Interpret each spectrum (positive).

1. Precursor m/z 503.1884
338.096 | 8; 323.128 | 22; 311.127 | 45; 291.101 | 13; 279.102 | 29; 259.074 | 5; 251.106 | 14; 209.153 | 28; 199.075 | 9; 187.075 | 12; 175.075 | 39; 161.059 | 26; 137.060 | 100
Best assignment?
Composition C26H31O10+; not identified further. (p = 1.00). Retention 4.4 min.
Peaks: 323.128 = C20H19O4+; 311.127 = C19H19O4+; 291.101 = C19H15O3+; 279.102 = C18H15O3+; 251.106 = C17H15O2+; 209.153 = C13H21O2+; 199.075 = C13H11O2+; 187.075 = C12H11O2+; 175.075 = C11H11O2+; 161.059 = C10H9O2+; 137.060 = C8H9O2+

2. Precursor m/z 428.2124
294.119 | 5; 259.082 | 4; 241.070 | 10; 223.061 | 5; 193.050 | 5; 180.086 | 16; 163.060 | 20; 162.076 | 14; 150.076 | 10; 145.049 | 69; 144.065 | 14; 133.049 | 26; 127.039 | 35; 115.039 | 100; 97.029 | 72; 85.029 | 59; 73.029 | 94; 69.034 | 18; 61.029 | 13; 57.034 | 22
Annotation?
C17H34NO11+; most likely C17H30O11 as [M+NH4]+. No structure assigned. (p = 0.98). Retention 4.4 min.
Peaks: 294.119 = C11H20NO8+; 193.050 = C10H9O4+; 180.086 = C6H14NO5+; 163.060 = C6H11O5+; 162.076 = C6H12NO4+; 150.076 = C5H12NO4+; 145.049 = C6H9O4+; 133.049 = C5H9O4+; 127.039 = C6H7O3+; 115.039 = C5H7O3+; 97.029 = C5H5O2+; 85.029 = C4H5O2+; 73.029 = C3H5O2+; 69.034 = C4H5O+; 61.029 = C2H5O2+; 57.034 = C3H5O+

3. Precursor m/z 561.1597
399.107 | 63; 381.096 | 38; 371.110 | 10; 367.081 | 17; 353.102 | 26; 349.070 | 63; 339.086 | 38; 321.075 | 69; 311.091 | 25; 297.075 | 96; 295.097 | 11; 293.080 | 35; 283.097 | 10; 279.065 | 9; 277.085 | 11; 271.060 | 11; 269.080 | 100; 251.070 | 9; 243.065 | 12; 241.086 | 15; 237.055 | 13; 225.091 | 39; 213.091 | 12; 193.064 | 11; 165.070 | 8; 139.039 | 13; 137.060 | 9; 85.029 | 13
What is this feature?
Composition C27H29O13+; not identified further. (p = 0.99). Retention 4.5 min.
Peaks: 399.107 = C21H19O8+; 381.096 = C21H17O7+; 367.081 = C20H15O7+; 353.102 = C20H17O6+; 349.070 = C20H13O6+; 339.086 = C19H15O6+; 321.075 = C19H13O5+; 311.091 = C18H15O5+; 297.075 = C17H13O5+; 295.097 = C18H15O4+; 293.080 = C18H13O4+; 283.097 = C17H15O4+; 279.065 = C17H11O4+; 277.085 = C18H13O3+; 271.060 = C15H11O5+; 269.080 = C16H13O4+; 251.070 = C16H11O3+; 243.065 = C14H11O4+; 241.086 = C15H13O3+; 237.055 = C15H9O3+; 225.091 = C15H13O2+; 213.091 = C14H13O2+; 193.064 = C14H9O+; 165.070 = C13H9+; 139.039 = C7H7O3+; 137.060 = C8H9O2+; 85.029 = C4H5O2+

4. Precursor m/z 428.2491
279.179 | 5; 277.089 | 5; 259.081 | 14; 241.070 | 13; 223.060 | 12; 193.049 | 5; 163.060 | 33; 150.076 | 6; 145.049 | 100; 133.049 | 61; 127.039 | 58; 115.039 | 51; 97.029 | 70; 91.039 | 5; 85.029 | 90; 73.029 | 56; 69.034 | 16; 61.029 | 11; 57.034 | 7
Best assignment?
C18H38NO10+; most likely C18H34O10 as [M+NH4]+. No structure assigned. Likely class: Fatty Acyls. (p = 0.97). Retention 4.8 min.
Peaks: 223.060 = C11H11O5+; 193.049 = C10H9O4+; 163.060 = C6H11O5+; 150.076 = C5H12NO4+; 145.049 = C6H9O4+; 133.049 = C5H9O4+; 127.039 = C6H7O3+; 115.039 = C5H7O3+; 97.029 = C5H5O2+; 91.039 = C3H7O3+; 85.029 = C4H5O2+; 73.029 = C3H5O2+; 69.034 = C4H5O+; 61.029 = C2H5O2+; 57.034 = C3H5O+

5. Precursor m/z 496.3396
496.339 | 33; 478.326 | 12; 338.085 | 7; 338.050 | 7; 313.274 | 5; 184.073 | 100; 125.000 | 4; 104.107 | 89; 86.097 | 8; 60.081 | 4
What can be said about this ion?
[M+H]+ of LPC 16:0, C24H50NO7P (rule-based lipid annotation). Retention 6.8 min.
Peaks: 496.339 = C24H51NO7P+ (precursor); 313.274 = C19H37O3+; 184.073 = C5H15NO4P+; 125.000 = C2H6O4P+; 104.107 = C5H14NO+; 86.097 = C5H12N+; 60.081 = C3H10N+

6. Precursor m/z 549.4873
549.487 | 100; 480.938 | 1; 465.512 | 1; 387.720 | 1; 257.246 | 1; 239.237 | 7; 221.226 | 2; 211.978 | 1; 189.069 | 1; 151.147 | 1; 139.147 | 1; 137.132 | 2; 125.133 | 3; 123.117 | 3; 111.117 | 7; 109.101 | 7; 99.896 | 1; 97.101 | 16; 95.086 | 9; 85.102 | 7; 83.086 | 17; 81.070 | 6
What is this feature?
Composition C35H65O4+; not identified further. (p = 0.99). Retention 7.4 min.
Peaks: 549.487 = C35H65O4+ (precursor); 239.237 = C16H31O+; 221.226 = C16H29+; 139.147 = C10H19+; 137.132 = C10H17+; 125.133 = C9H17+; 123.117 = C9H15+; 111.117 = C8H15+; 109.101 = C8H13+; 97.101 = C7H13+; 95.086 = C7H11+; 85.102 = C6H13+; 83.086 = C6H11+; 81.070 = C6H9+

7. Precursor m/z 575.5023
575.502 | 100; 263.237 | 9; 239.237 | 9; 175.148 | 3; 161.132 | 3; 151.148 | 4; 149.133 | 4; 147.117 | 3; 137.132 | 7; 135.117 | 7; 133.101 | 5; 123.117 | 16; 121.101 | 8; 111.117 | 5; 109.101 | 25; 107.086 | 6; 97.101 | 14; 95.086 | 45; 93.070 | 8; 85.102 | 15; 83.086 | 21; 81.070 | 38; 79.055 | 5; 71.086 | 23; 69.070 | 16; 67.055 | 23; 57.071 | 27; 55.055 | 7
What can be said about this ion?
C37H67O4+; most likely C37H68O5 as [M+H-H2O]+. No structure assigned. Likely class: Glycerolipids. (p = 0.95). Retention 7.5 min.
Peaks: 575.502 = C37H67O4+ (precursor); 263.237 = C18H31O+; 239.237 = C16H31O+; 175.148 = C13H19+; 161.132 = C12H17+; 151.148 = C11H19+; 149.133 = C11H17+; 147.117 = C11H15+; 137.132 = C10H17+; 135.117 = C10H15+; 133.101 = C10H13+; 123.117 = C9H15+; 121.101 = C9H13+; 111.117 = C8H15+; 109.101 = C8H13+; 107.086 = C8H11+; 97.101 = C7H13+; 95.086 = C7H11+; 93.070 = C7H9+; 85.102 = C6H13+; 83.086 = C6H11+; 81.070 = C6H9+; 79.055 = C6H7+; 71.086 = C5H11+; 69.070 = C5H9+; 67.055 = C5H7+; 57.071 = C4H9+; 55.055 = C4H7+

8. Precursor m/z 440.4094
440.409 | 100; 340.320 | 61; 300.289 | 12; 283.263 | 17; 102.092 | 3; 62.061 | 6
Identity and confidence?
C27H54NO3+; most likely C27H53NO3 as [M+H]+. No structure assigned. (p = 0.97). Retention 7.5 min.
Peaks: 440.409 = C27H54NO3+ (precursor); 340.320 = C21H42NO2+; 300.289 = C18H38NO2+; 283.263 = C18H35O2+; 102.092 = C5H12NO+; 62.061 = C2H8NO+
Chance of each structure for C27H53NO3 [M+H]+: CCCCCCCCCCCCCCCC(=O)OCCN1C(C)(C)CC(O)CC1(C)C (in silico) 20%; other 80%

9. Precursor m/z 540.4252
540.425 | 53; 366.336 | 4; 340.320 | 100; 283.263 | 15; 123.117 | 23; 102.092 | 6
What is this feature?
Composition C31H58NO6+; not identified further. (p = 0.99). Retention 7.6 min.
Peaks: 540.425 = C31H58NO6+ (precursor); 366.336 = C23H44NO2+; 340.320 = C21H42NO2+; 283.263 = C18H35O2+; 123.117 = C9H15+; 102.092 = C5H12NO+

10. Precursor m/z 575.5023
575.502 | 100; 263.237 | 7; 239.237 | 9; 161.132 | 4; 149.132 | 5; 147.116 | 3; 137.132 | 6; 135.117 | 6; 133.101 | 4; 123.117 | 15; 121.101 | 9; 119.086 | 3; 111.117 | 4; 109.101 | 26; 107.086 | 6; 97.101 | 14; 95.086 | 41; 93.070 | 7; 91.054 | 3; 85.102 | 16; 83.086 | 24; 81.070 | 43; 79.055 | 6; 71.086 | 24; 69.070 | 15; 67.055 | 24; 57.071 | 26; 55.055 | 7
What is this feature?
C37H67O4+; most likely C37H68O5 as [M+H-H2O]+. No structure assigned. Likely class: Glycerolipids. (p = 0.95). Retention 7.9 min.
Peaks: 575.502 = C37H67O4+ (precursor); 263.237 = C18H31O+; 239.237 = C16H31O+; 161.132 = C12H17+; 149.132 = C11H17+; 147.116 = C11H15+; 137.132 = C10H17+; 135.117 = C10H15+; 133.101 = C10H13+; 123.117 = C9H15+; 121.101 = C9H13+; 119.086 = C9H11+; 111.117 = C8H15+; 109.101 = C8H13+; 107.086 = C8H11+; 97.101 = C7H13+; 95.086 = C7H11+; 93.070 = C7H9+; 91.054 = C7H7+; 85.102 = C6H13+; 83.086 = C6H11+; 81.070 = C6H9+; 79.055 = C6H7+; 71.086 = C5H11+; 69.070 = C5H9+; 67.055 = C5H7+; 57.071 = C4H9+; 55.055 = C4H7+

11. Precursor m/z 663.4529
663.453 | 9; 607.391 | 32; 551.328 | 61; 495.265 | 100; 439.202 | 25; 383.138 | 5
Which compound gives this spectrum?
Putatively Tris(2,4-di-tert-butylphenyl)phosphate (C42H63O4P, [M+H]+): CC(C)(C)c1cc(C(C)(C)C)ccc1OP(=O)(Oc1ccc(C(C)(C)C)cc1C(C)(C)C)Oc1ccc(C(C)(C)C)cc1C(C)(C)C A positional isomer or stereoisomer could give the same spectrum. Retention 8.2 min.
Peaks: 663.453 = C42H64O4P+ (precursor); 607.391 = C38H56O4P+; 551.328 = C34H48O4P+; 495.265 = C30H40O4P+; 439.202 = C26H32O4P+

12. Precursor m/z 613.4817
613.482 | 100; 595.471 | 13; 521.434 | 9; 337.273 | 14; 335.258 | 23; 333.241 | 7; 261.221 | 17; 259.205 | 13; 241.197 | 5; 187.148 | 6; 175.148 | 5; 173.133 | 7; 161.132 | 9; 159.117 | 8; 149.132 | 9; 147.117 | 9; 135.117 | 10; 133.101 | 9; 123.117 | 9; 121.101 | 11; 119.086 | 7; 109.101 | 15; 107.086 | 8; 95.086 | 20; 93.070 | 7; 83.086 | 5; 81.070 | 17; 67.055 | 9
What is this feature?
C39H65O5+; most likely C39H64O5 as [M+H]+. No structure assigned. (p = 0.98). Retention 8.3 min.
Peaks: 613.482 = C39H65O5+ (precursor); 595.471 = C39H63O4+; 521.434 = C36H57O2+; 337.273 = C21H37O3+; 335.258 = C21H35O3+; 333.241 = C21H33O3+; 261.221 = C18H29O+; 259.205 = C18H27O+; 187.148 = C14H19+; 175.148 = C13H19+; 173.133 = C13H17+; 161.132 = C12H17+; 159.117 = C12H15+; 149.132 = C11H17+; 147.117 = C11H15+; 135.117 = C10H15+; 133.101 = C10H13+; 123.117 = C9H15+; 121.101 = C9H13+; 119.086 = C9H11+; 109.101 = C8H13+; 107.086 = C8H11+; 95.086 = C7H11+; 93.070 = C7H9+; 83.086 = C6H11+; 81.070 = C6H9+; 67.055 = C5H7+

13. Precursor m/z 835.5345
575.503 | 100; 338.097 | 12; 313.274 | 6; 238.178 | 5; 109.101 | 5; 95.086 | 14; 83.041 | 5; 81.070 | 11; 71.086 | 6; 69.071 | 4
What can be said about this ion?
C43H80O13P+; most likely C43H79O13P as [M+H]+. No structure assigned. (p = 0.94). Retention 8.5 min.
Peaks: 575.503 = C37H67O4+; 313.274 = C19H37O3+; 109.101 = C8H13+; 95.086 = C7H11+; 81.070 = C6H9+; 71.086 = C5H11+; 69.071 = C5H9+

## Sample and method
Sample origin: Morinda citrifolia
Mass spectrometer: Orbitrap Fusion
Sample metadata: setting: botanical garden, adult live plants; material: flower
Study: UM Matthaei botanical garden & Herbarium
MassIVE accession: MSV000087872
